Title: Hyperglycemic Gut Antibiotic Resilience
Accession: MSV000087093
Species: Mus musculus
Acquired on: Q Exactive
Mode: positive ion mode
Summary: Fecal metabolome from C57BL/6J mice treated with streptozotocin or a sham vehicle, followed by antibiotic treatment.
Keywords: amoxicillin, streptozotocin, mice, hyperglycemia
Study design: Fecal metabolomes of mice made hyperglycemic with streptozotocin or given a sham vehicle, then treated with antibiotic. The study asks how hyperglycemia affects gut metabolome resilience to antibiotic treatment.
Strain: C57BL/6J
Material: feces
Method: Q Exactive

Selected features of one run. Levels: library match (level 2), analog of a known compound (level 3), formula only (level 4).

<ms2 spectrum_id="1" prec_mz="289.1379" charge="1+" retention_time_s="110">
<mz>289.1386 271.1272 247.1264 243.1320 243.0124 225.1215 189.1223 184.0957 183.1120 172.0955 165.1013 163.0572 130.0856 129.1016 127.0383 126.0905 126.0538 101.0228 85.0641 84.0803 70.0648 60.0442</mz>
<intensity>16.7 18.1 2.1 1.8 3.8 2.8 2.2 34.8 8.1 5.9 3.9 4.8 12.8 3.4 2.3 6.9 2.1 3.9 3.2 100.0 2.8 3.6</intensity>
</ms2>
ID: Ion C12H21N2O6+, likely [M+H]+ of C12H20N2O6; structure open. Confidence 0.99.
Assigned peaks: m/z 289.1386 precursor; m/z 271.1272 C12H19N2O5+ (H2O lost); m/z 184.0957 C9H14NO3+; m/z 183.1120 C9H15N2O2+; m/z 172.0955 C8H14NO3+; m/z 130.0856 C6H12NO2+; m/z 126.0905 C7H12NO+; m/z 84.0803 C5H10N+
Ranked candidates for C12H20N2O6 [M+H]+: CC(=O)NC(CCCCNC(=O)CCC(=O)O)C(=O)O (in silico) 0.17; 6-acetamido-2-(3-carboxypropanoylamino)hexanoic acid, CC(=O)NCCCCC(NC(=O)CCC(=O)O)C(=O)O (in silico) 0.04; not listed 0.79

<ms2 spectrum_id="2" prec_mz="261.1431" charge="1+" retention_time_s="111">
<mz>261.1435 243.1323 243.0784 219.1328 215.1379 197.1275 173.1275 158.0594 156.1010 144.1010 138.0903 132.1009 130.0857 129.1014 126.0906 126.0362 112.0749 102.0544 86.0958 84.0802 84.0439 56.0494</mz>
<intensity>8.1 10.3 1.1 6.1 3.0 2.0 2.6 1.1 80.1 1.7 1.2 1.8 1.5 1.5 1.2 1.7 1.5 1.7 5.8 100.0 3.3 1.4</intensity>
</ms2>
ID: Ion C11H21N2O5+, likely [M+H]+ of C11H20N2O5; structure open. Confidence 0.99.
Assigned peaks: m/z 261.1435 precursor; m/z 243.1323 C11H19N2O4+ (H2O lost); m/z 219.1328 C9H19N2O4+ (C2H2O lost); m/z 156.1010 C8H14NO2+; m/z 86.0958 C5H12N+; m/z 84.0802 C5H10N+
Ranked candidates for C11H20N2O5 [M+H]+: CC(=O)NC(CCCCNC(=O)C(C)O)C(=O)O (in silico) 0.13; not listed 0.87

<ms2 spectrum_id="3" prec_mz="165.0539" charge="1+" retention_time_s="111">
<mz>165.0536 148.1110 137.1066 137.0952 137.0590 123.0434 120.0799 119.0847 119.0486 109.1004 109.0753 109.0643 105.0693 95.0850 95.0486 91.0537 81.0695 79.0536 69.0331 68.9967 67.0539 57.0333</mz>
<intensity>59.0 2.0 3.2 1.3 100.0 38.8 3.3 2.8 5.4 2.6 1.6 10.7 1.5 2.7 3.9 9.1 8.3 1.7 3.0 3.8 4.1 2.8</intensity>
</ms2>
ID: Composition C9H9O3+; not identified further. Confidence 1.00.
Assigned peaks: m/z 165.0536 precursor; m/z 137.0590 C8H9O2+ (CO lost); m/z 123.0434 C7H7O2+ (C2H2O lost); m/z 119.0486 C8H7O+ (CH2O2 lost); m/z 109.0643 C7H9O+ (C2O2 lost); m/z 91.0537 C7H7+ (C2H2O3 lost); m/z 81.0695 C6H9+ (C3O3 lost); m/z 67.0539 C5H7+ (C4H2O3 lost)

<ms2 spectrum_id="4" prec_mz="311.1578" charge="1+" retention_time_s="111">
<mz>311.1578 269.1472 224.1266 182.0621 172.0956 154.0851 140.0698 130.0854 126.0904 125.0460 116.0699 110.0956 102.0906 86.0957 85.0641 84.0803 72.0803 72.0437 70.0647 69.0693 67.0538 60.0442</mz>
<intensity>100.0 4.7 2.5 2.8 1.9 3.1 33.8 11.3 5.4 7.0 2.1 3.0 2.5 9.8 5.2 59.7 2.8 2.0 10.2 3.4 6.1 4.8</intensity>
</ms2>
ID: Ion C15H23N2O5+, likely [M+H]+ of C15H22N2O5; structure open. Confidence 0.96.
Assigned peaks: m/z 311.1578 precursor; m/z 269.1472 C13H21N2O4+ (C2H2O lost); m/z 224.1266 C12H18NO3+ (C3H5NO2 lost); m/z 154.0851 C8H12NO2+; m/z 140.0698 C7H10NO2+; m/z 130.0854 C6H12NO2+; m/z 126.0904 C7H12NO+; m/z 125.0460 C6H7NO2+•; m/z 110.0956 C7H12N+; m/z 102.0906 C5H12NO+; m/z 86.0957 C5H12N+; m/z 85.0641 C5H9O+; m/z 84.0803 C5H10N+; m/z 72.0803 C4H10N+; m/z 70.0647 C4H8N+; m/z 69.0693 C5H9+; m/z 67.0538 C5H7+; m/z 60.0442 C2H6NO+
Ranked candidates for C15H22N2O5 [M+H]+: COc1cn(CCCCC(NC(C)=O)C(=O)O)c(C)cc1=O (in silico) 0.07; CCc1c(O)c(=O)ccn1CCCCC(NC(C)=O)C(=O)O (in silico) 0.03; not listed 0.90

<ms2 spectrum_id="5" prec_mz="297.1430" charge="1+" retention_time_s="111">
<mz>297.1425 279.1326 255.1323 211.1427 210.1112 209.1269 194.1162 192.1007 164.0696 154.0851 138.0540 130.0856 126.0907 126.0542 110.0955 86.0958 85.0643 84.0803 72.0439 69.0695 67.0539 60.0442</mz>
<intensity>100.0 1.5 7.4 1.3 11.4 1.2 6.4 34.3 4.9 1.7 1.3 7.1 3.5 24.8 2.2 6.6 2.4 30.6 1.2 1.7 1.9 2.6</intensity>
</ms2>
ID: Ion C14H21N2O5+, likely [M+H]+ of C14H20N2O5; structure open. Likely class: Carboxylic acids and derivatives. Confidence 0.96.
Assigned peaks: m/z 297.1425 precursor; m/z 279.1326 C14H19N2O4+ (H2O lost); m/z 255.1323 C12H19N2O4+ (C2H2O lost); m/z 210.1112 C11H16NO3+ (C3H5NO2 lost); m/z 194.1162 C11H16NO2+; m/z 192.1007 C11H14NO2+; m/z 164.0696 C9H10NO2+; m/z 154.0851 C8H12NO2+; m/z 130.0856 C6H12NO2+; m/z 126.0907 C7H12NO+; m/z 126.0542 C6H8NO2+; m/z 110.0955 C7H12N+; m/z 86.0958 C5H12N+; m/z 85.0643 C5H9O+; m/z 84.0803 C5H10N+; m/z 69.0695 C5H9+; m/z 67.0539 C5H7+; m/z 60.0442 C2H6NO+
Ranked candidates for C14H20N2O5 [M+H]+: CC(=O)NC(CCCCn1cc(O)c(=O)cc1C)C(=O)O (in silico) 0.07; CC(=O)NC(CCCCn1ccc(=O)c(O)c1C)C(=O)O (in silico) 0.05; CC(=O)NC(CCCCNCC(=O)c1ccco1)C(=O)O (in silico) 0.04; not listed 0.84

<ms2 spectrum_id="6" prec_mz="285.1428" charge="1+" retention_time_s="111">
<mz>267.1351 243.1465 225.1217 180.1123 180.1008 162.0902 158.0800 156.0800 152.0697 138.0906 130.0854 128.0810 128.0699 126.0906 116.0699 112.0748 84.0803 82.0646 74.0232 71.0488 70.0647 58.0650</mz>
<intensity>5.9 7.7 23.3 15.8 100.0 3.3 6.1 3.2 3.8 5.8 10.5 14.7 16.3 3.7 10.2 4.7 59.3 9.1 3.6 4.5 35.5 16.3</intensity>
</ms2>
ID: Best ion formula, uncertain: C13H21N2O5+. Another ion of the same compound would help confirm this. Confidence 0.65.
Assigned peaks: m/z 225.1217 C11H17N2O3+ (C2H4O2 lost); m/z 180.1008 C10H14NO2+; m/z 158.0800 C7H12NO3+; m/z 138.0906 C8H12NO+; m/z 130.0854 C6H12NO2+; m/z 128.0699 C6H10NO2+; m/z 116.0699 C5H10NO2+; m/z 112.0748 C6H10NO+; m/z 84.0803 C5H10N+; m/z 82.0646 C5H8N+; m/z 71.0488 C4H7O+; m/z 70.0647 C4H8N+; m/z 58.0650 C3H8N+

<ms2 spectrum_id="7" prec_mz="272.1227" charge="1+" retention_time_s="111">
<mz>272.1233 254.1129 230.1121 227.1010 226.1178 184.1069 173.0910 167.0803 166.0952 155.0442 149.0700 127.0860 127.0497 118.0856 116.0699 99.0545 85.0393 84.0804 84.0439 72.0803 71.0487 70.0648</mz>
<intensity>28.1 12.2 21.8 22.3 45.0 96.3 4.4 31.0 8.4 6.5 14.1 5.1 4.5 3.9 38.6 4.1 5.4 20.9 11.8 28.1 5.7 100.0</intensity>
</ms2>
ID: Ion C11H18N3O5+, likely [M+H]+ of C11H17N3O5; structure open. Likely class: Carboxylic acids and derivatives. Confidence 0.85.
Assigned peaks: m/z 272.1233 precursor; m/z 254.1129 C11H16N3O4+ (H2O lost); m/z 230.1121 C9H16N3O4+ (C2H2O lost); m/z 227.1010 C10H15N2O4+ (CH3NO lost); m/z 226.1178 C10H16N3O3+ (CH2O2 lost); m/z 184.1069 C8H14N3O2+ (C3H4O3 lost); m/z 173.0910 C7H13N2O3+ (C4H5NO2 lost); m/z 167.0803 C8H11N2O2+; m/z 155.0442 C6H7N2O3+; m/z 149.0700 C8H9N2O+; m/z 127.0860 C6H11N2O+; m/z 127.0497 C5H7N2O2+; m/z 116.0699 C5H10NO2+; m/z 99.0545 C4H7N2O+; m/z 85.0393 C3H5N2O+; m/z 84.0804 C5H10N+; m/z 84.0439 C4H6NO+; m/z 72.0803 C4H10N+; m/z 71.0487 C4H7O+; m/z 70.0648 C4H8N+

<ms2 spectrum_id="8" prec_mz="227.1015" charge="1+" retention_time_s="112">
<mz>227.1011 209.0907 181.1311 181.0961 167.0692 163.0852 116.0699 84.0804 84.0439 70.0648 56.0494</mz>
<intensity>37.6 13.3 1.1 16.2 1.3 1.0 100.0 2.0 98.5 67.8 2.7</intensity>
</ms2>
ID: C10H14N2O4, seen as [M+H]+. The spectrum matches PyroGlu-Pro, O=C1CCC(C(=O)N2CCCC2C(=O)O)N1 (MSI level 2). May be an in-source fragment of 7.
Assigned peaks: m/z 227.1011 precursor; m/z 209.0907 C10H13N2O3+ (H2O lost); m/z 181.0961 C9H13N2O2+ (CH2O2 lost); m/z 116.0699 C5H10NO2+; m/z 84.0804 C5H10N+; m/z 84.0439 C4H6NO+ (*C1CCC(=O)N1); m/z 70.0648 C4H8N+ pyrrolinium (proline/pyrrolidine immonium); m/z 56.0494 C3H6N+

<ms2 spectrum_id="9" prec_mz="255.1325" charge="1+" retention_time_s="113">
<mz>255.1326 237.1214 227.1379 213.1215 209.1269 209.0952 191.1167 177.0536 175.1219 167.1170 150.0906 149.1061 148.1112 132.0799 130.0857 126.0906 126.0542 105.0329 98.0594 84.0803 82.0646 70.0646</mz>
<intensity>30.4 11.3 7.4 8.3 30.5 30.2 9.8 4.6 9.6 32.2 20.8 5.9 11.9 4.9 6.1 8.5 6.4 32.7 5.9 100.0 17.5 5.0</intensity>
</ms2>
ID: Composition C12H19N2O4+; not identified further. Possibly formed in the source. Confidence 0.97.
Assigned peaks: m/z 255.1326 precursor; m/z 237.1214 C12H17N2O3+ (H2O lost); m/z 227.1379 C11H19N2O3+ (CO lost); m/z 213.1215 C10H17N2O3+ (C2H2O lost); m/z 209.1269 C11H17N2O2+ (CH2O2 lost); m/z 191.1167 C11H15N2O+ (CH2O2 + H2O lost); m/z 177.0536 C10H9O3+ (C2H10N2O lost); m/z 175.1219 C11H15N2+ (CH4O4 lost); m/z 167.1170 C9H15N2O+ (C3H4O3 lost); m/z 150.0906 C9H12NO+; m/z 149.1061 C9H13N2+; m/z 148.1112 C10H14N+; m/z 132.0799 C9H10N+; m/z 130.0857 C6H12NO2+; m/z 126.0906 C7H12NO+; m/z 126.0542 C6H8NO2+; m/z 105.0329 C7H5O+; m/z 98.0594 C5H8NO+; m/z 84.0803 C5H10N+; m/z 82.0646 C5H8N+; m/z 70.0646 C4H8N+

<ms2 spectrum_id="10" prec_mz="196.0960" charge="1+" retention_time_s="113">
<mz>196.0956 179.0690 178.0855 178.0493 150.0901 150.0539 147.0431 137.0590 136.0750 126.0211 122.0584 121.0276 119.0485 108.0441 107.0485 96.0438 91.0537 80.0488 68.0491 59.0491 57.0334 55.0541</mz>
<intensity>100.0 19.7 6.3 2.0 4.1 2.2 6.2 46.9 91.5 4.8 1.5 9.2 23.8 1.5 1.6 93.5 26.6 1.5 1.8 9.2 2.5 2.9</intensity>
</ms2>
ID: Composition C10H14NO3+; not identified further. Confidence 0.99.
Assigned peaks: m/z 196.0956 precursor; m/z 179.0690 C10H11O3+ (NH3 lost); m/z 178.0855 C10H12NO2+ (H2O lost); m/z 150.0901 C9H12NO+ (CH2O2 lost); m/z 147.0431 C9H7O2+ (CH7NO lost); m/z 137.0590 C8H9O2+ (C2H5NO lost); m/z 136.0750 C8H10NO+ (C2H4O2 lost); m/z 121.0276 C7H5O2+ (C3H9NO lost); m/z 119.0485 C8H7O+ (C2H7NO2 lost); m/z 96.0438 C5H6NO+; m/z 91.0537 C7H7+; m/z 59.0491 C3H7O+

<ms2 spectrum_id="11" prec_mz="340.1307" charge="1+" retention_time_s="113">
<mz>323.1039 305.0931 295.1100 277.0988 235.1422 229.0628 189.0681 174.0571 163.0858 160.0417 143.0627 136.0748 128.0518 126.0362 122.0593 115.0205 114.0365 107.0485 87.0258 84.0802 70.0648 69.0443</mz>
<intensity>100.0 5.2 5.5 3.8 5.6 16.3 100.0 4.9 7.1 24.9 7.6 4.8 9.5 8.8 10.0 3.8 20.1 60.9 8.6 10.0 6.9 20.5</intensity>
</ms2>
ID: Composition C15H22N3O4S+; not identified further. Confidence 0.93.
Assigned peaks: m/z 323.1039 C15H19N2O4S+ (NH3 lost); m/z 305.0931 C15H17N2O3S+ (H2O + NH3 lost); m/z 295.1100 C14H19N2O3S+ (CH3NO lost); m/z 235.1422 C13H19N2O2+; m/z 229.0628 C9H13N2O3S+; m/z 189.0681 C7H13N2O2S+; m/z 174.0571 C7H12NO2S+; m/z 163.0858 C9H11N2O+; m/z 160.0417 C6H10NO2S+; m/z 143.0627 C6H11N2S+; m/z 136.0748 C8H10NO+; m/z 128.0518 C6H10NS+; m/z 126.0362 C6H8NS+; m/z 122.0593 C7H8NO+; m/z 114.0365 C5H8NS+; m/z 107.0485 C7H7O+; m/z 87.0258 C4H7S+; m/z 84.0802 C5H10N+; m/z 70.0648 C4H8N+; m/z 69.0443 C3H5N2+

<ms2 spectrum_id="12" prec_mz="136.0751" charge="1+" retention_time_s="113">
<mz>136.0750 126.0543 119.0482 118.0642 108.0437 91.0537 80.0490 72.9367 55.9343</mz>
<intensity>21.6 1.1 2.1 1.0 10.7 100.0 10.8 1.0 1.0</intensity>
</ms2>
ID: Composition C8H10NO+; not identified further. Confidence 1.00.
Assigned peaks: m/z 136.0750 precursor; m/z 108.0437 C6H6NO+ (C2H4 lost); m/z 91.0537 C7H7+ (CH3NO lost); m/z 80.0490 C5H6N+ (C3H4O lost)

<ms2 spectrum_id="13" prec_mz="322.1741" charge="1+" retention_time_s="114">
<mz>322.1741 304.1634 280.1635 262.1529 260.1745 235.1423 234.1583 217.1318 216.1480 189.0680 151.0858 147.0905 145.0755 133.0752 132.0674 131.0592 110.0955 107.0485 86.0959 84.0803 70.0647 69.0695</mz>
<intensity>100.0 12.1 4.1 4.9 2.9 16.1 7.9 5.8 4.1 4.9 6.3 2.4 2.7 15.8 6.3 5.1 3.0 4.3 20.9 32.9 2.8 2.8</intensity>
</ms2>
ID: Best ion formula, uncertain: C16H24N3O4+. Another ion of the same compound would help confirm this. Confidence 0.62.
Assigned peaks: m/z 322.1741 precursor; m/z 304.1634 C16H22N3O3+ (H2O lost); m/z 280.1635 C14H22N3O3+ (C2H2O lost); m/z 262.1529 C14H20N3O2+ (C2H4O2 lost); m/z 260.1745 C15H22N3O+ (CH2O3 lost); m/z 235.1423 C13H19N2O2+ (C3H5NO2 lost); m/z 234.1583 C13H20N3O+ (C3H4O3 lost); m/z 217.1318 C13H17N2O+; m/z 216.1480 C13H18N3+; m/z 189.0680 C15H9+; m/z 151.0858 C8H11N2O+; m/z 147.0905 C9H11N2+; m/z 145.0755 C9H9N2+; m/z 133.0752 C8H9N2+; m/z 132.0674 C8H8N2+•; m/z 131.0592 C8H7N2+; m/z 110.0955 C7H12N+; m/z 107.0485 C7H7O+; m/z 86.0959 C5H12N+; m/z 84.0803 C5H10N+; m/z 70.0647 C4H8N+; m/z 69.0695 C5H9+

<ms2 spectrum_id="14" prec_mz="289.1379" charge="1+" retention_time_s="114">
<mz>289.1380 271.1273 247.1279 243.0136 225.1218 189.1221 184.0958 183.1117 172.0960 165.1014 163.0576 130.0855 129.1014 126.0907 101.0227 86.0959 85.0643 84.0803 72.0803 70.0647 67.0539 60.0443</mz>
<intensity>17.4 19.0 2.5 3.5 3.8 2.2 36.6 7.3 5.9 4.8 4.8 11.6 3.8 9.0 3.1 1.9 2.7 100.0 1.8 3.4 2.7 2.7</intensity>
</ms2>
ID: Ion C12H21N2O6+, likely [M+H]+ of C12H20N2O6; structure open. Likely class: Carboxylic acids and derivatives. Confidence 0.99.
Assigned peaks: m/z 289.1380 precursor; m/z 271.1273 C12H19N2O5+ (H2O lost); m/z 184.0958 C9H14NO3+; m/z 183.1117 C9H15N2O2+; m/z 172.0960 C8H14NO3+; m/z 165.1014 C9H13N2O+; m/z 130.0855 C6H12NO2+; m/z 126.0907 C7H12NO+; m/z 84.0803 C5H10N+
Ranked candidates for C12H20N2O6 [M+H]+: CC(=O)NC(CCCCNC(=O)CCC(=O)O)C(=O)O (in silico) 0.17; 6-acetamido-2-(3-carboxypropanoylamino)hexanoic acid, CC(=O)NCCCCC(NC(=O)CCC(=O)O)C(=O)O (in silico) 0.04; not listed 0.79

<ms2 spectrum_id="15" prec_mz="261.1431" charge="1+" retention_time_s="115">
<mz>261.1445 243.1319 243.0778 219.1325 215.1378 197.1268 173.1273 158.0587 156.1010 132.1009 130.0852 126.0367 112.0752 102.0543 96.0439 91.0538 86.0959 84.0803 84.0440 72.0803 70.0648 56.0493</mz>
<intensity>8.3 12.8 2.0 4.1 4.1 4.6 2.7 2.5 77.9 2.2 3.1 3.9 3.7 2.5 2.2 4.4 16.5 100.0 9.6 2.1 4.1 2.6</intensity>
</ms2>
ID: Ion C11H21N2O5+, likely [M+H]+ of C11H20N2O5; structure open. Confidence 0.97.
Assigned peaks: m/z 261.1445 precursor; m/z 243.1319 C11H19N2O4+ (H2O lost); m/z 219.1325 C9H19N2O4+ (C2H2O lost); m/z 215.1378 C10H19N2O3+ (CH2O2 lost); m/z 197.1268 C10H17N2O2+ (CH2O2 + H2O lost); m/z 156.1010 C8H14NO2+; m/z 91.0538 C7H7+; m/z 86.0959 C5H12N+; m/z 84.0803 C5H10N+; m/z 84.0440 C4H6NO+; m/z 70.0648 C4H8N+
Ranked candidates for C11H20N2O5 [M+H]+: CC(=O)NC(CCCCNC(C)C(=O)O)C(=O)O 0.13; 2-(6-acetamidohexanoylamino)-3-hydroxypropanoic acid, CC(=O)NCCCCCC(=O)NC(CO)C(=O)O 0.09; not listed 0.78

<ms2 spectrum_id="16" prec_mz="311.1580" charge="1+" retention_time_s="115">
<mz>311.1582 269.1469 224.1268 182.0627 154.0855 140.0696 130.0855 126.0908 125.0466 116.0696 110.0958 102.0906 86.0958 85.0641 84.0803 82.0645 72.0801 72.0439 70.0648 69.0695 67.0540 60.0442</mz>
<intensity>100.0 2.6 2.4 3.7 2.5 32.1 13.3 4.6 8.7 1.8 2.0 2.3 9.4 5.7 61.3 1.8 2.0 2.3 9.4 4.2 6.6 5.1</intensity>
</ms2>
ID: Ion C15H23N2O5+, likely [M+H]+ of C15H22N2O5; structure open. Confidence 0.95.
Assigned peaks: m/z 311.1582 precursor; m/z 269.1469 C13H21N2O4+ (C2H2O lost); m/z 154.0855 C8H12NO2+; m/z 140.0696 C7H10NO2+; m/z 130.0855 C6H12NO2+; m/z 126.0908 C7H12NO+; m/z 125.0466 C6H7NO2+•; m/z 86.0958 C5H12N+; m/z 85.0641 C5H9O+; m/z 84.0803 C5H10N+; m/z 70.0648 C4H8N+; m/z 69.0695 C5H9+; m/z 67.0540 C5H7+; m/z 60.0442 C2H6NO+
Ranked candidates for C15H22N2O5 [M+H]+: COc1cn(CCCCC(NC(C)=O)C(=O)O)c(C)cc1=O (in silico) 0.07; CCc1c(O)c(=O)ccn1CCCCC(NC(C)=O)C(=O)O (in silico) 0.03; not listed 0.90

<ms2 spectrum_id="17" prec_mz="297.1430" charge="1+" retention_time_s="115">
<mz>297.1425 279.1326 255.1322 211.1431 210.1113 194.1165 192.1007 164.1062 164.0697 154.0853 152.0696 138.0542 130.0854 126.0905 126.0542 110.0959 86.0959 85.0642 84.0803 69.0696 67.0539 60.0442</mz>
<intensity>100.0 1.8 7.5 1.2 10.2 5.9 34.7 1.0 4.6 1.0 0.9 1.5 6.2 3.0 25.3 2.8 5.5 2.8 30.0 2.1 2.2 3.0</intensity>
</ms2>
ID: Composition C14H21N2O5+; not identified further. Confidence 0.99.
Assigned peaks: m/z 297.1425 precursor; m/z 279.1326 C14H19N2O4+ (H2O lost); m/z 255.1322 C12H19N2O4+ (C2H2O lost); m/z 210.1113 C11H16NO3+ (C3H5NO2 lost); m/z 194.1165 C11H16NO2+; m/z 192.1007 C11H14NO2+; m/z 164.0697 C9H10NO2+; m/z 138.0542 C7H8NO2+; m/z 130.0854 C6H12NO2+; m/z 126.0905 C7H12NO+; m/z 126.0542 C6H8NO2+; m/z 110.0959 C7H12N+; m/z 86.0959 C5H12N+; m/z 85.0642 C5H9O+; m/z 84.0803 C5H10N+; m/z 69.0696 C5H9+; m/z 67.0539 C5H7+; m/z 60.0442 C2H6NO+

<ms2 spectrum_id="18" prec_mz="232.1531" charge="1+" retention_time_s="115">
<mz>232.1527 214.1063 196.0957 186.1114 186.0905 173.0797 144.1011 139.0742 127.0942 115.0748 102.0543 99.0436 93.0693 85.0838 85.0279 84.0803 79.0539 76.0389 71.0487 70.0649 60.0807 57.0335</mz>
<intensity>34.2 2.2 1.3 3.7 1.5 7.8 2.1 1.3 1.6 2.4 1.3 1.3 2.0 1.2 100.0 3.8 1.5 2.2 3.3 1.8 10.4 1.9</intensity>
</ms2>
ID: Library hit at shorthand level: CAR 4:0 | C11H22NO4 | [M]+. Branching and the place of the chain on the backbone are not determined.
Assigned peaks: m/z 232.1527 precursor; m/z 173.0797 C8H13O4+ (C3H9N lost); m/z 144.1011 C7H14NO2+ (C4H8O2 lost); m/z 85.0279 C4H5O2+; m/z 84.0803 C5H10N+; m/z 71.0487 C4H7O+; m/z 60.0807 C3H10N+; m/z 57.0335 C3H5O+

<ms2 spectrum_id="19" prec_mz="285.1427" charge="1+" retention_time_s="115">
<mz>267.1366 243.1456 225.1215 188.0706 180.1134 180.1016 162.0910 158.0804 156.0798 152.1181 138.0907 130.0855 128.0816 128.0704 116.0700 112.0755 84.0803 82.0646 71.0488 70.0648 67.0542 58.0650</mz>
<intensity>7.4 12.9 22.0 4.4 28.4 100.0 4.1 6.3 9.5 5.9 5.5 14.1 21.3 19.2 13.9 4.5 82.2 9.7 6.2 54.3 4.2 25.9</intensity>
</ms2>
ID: Best ion formula, uncertain: C13H21N2O5+. Another ion of the same compound would help confirm this. Confidence 0.55.
Assigned peaks: m/z 225.1215 C11H17N2O3+ (C2H4O2 lost); m/z 180.1134 C11H16O2+•; m/z 180.1016 C10H14NO2+; m/z 162.0910 C10H12NO+; m/z 158.0804 C7H12NO3+; m/z 156.0798 C11H10N+; m/z 138.0907 C8H12NO+; m/z 130.0855 C6H12NO2+; m/z 128.0704 C6H10NO2+; m/z 116.0700 C5H10NO2+; m/z 112.0755 C6H10NO+; m/z 84.0803 C5H10N+; m/z 82.0646 C5H8N+; m/z 71.0488 C4H7O+; m/z 70.0648 C4H8N+; m/z 67.0542 C5H7+; m/z 58.0650 C3H8N+

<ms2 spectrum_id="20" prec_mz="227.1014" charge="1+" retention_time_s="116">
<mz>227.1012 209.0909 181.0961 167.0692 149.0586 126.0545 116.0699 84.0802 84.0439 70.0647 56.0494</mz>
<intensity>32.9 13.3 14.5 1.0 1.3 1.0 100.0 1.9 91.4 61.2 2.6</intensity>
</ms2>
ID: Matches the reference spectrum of PyroGlu-Pro. Formula C10H14N2O4, ion [M+H]+, structure N1(C(=O)C2CCC(=O)N2)CCCC1C(=O)O.
Assigned peaks: m/z 227.1012 precursor; m/z 209.0909 C10H13N2O3+ (H2O lost); m/z 181.0961 C9H13N2O2+ (CH2O2 lost); m/z 116.0699 C5H10NO2+; m/z 84.0802 C5H10N+; m/z 84.0439 C4H6NO+ (*C1CCC(=O)N1); m/z 70.0647 C4H8N+ pyrrolinium (proline/pyrrolidine immonium); m/z 56.0494 C3H6N+

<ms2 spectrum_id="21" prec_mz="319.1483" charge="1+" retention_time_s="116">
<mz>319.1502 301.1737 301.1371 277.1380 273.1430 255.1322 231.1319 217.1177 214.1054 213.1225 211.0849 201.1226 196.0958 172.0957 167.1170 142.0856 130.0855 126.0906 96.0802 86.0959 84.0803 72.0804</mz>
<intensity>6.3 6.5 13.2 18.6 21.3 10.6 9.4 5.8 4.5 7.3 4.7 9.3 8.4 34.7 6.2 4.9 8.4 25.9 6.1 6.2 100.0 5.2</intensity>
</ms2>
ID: Ion C13H23N2O7+, likely [M+H]+ of C13H22N2O7; structure open. Confidence 1.00.
Assigned peaks: m/z 319.1502 precursor; m/z 301.1371 C13H21N2O6+ (H2O lost); m/z 277.1380 C11H21N2O6+ (C2H2O lost); m/z 273.1430 C12H21N2O5+ (CH2O2 lost); m/z 255.1322 C12H19N2O4+ (CH2O2 + H2O lost); m/z 231.1319 C10H19N2O4+ (C3H4O3 lost); m/z 217.1177 C9H17N2O4+; m/z 214.1054 C10H16NO4+; m/z 213.1225 C10H17N2O3+; m/z 201.1226 C9H17N2O3+; m/z 196.0958 C10H14NO3+; m/z 172.0957 C8H14NO3+; m/z 167.1170 C9H15N2O+; m/z 142.0856 C7H12NO2+; m/z 130.0855 C6H12NO2+; m/z 126.0906 C7H12NO+; m/z 96.0802 C6H10N+; m/z 86.0959 C5H12N+; m/z 84.0803 C5H10N+; m/z 72.0804 C4H10N+
Ranked candidates for C13H22N2O7 [M+H]+: CC(=O)NC(CCCCNC(CCC(=O)O)C(=O)O)C(=O)O (in silico) 0.18; not listed 0.82

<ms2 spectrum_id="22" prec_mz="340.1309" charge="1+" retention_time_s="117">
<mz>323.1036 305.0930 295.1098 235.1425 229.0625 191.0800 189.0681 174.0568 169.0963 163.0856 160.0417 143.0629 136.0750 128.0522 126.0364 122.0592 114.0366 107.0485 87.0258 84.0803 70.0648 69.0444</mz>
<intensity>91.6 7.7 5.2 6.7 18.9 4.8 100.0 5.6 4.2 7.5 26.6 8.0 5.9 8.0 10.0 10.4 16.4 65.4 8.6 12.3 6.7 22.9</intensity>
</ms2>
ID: Composition C15H22N3O4S+; not identified further. Confidence 0.93.
Assigned peaks: m/z 323.1036 C15H19N2O4S+ (NH3 lost); m/z 305.0930 C15H17N2O3S+ (H2O + NH3 lost); m/z 295.1098 C14H19N2O3S+ (CH3NO lost); m/z 235.1425 C13H19N2O2+; m/z 229.0625 C9H13N2O3S+; m/z 191.0800 C10H11N2O2+; m/z 189.0681 C7H13N2O2S+; m/z 174.0568 C7H12NO2S+; m/z 169.0963 C8H13N2O2+; m/z 163.0856 C9H11N2O+; m/z 160.0417 C6H10NO2S+; m/z 143.0629 C6H11N2S+; m/z 136.0750 C8H10NO+; m/z 128.0522 C6H10NS+; m/z 126.0364 C6H8NS+; m/z 122.0592 C7H8NO+; m/z 114.0366 C5H8NS+; m/z 107.0485 C7H7O+; m/z 87.0258 C4H7S+; m/z 84.0803 C5H10N+; m/z 70.0648 C4H8N+; m/z 69.0444 C3H5N2+

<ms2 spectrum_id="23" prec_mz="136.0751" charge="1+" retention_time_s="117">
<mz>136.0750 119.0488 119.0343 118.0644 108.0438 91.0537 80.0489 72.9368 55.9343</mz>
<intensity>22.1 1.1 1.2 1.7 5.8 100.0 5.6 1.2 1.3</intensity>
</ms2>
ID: Composition C8H10NO+; not identified further. Confidence 1.00.
Assigned peaks: m/z 136.0750 precursor; m/z 108.0438 C6H6NO+ (C2H4 lost); m/z 91.0537 C7H7+ (CH3NO lost); m/z 80.0489 C5H6N+ (C3H4O lost)

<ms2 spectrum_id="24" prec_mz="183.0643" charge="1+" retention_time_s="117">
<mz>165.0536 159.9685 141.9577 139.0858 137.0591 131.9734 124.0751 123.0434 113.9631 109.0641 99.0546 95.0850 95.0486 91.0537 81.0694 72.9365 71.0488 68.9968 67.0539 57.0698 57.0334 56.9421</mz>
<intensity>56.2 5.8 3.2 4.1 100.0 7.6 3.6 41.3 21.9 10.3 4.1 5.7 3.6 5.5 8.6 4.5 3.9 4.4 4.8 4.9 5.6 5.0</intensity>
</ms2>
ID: Composition C9H11O4+; not identified further. Confidence 1.00.
Assigned peaks: m/z 165.0536 C9H9O3+ (H2O lost); m/z 137.0591 C8H9O2+ (CH2O2 lost); m/z 123.0434 C7H7O2+ (C2H4O2 lost); m/z 109.0641 C7H9O+ (C2H2O3 lost); m/z 95.0850 C7H11+ (C2O4 lost); m/z 91.0537 C7H7+ (C2H4O4 lost); m/z 81.0694 C6H9+; m/z 68.9968 C3HO2+; m/z 67.0539 C5H7+; m/z 57.0334 C3H5O+

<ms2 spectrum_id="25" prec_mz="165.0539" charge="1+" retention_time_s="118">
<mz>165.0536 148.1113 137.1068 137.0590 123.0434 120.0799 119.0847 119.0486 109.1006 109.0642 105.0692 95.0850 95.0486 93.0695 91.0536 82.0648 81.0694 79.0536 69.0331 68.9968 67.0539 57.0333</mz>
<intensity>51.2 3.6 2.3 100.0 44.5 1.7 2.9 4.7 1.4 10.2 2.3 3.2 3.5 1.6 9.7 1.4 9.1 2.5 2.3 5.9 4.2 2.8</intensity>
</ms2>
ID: Composition C9H9O3+; not identified further. Confidence 1.00.
Assigned peaks: m/z 165.0536 precursor; m/z 137.0590 C8H9O2+ (CO lost); m/z 123.0434 C7H7O2+ (C2H2O lost); m/z 119.0486 C8H7O+ (CH2O2 lost); m/z 109.0642 C7H9O+ (C2O2 lost); m/z 91.0536 C7H7+ (C2H2O3 lost); m/z 81.0694 C6H9+ (C3O3 lost); m/z 68.9968 C3HO2+ (C6H8O lost); m/z 67.0539 C5H7+ (C4H2O3 lost)
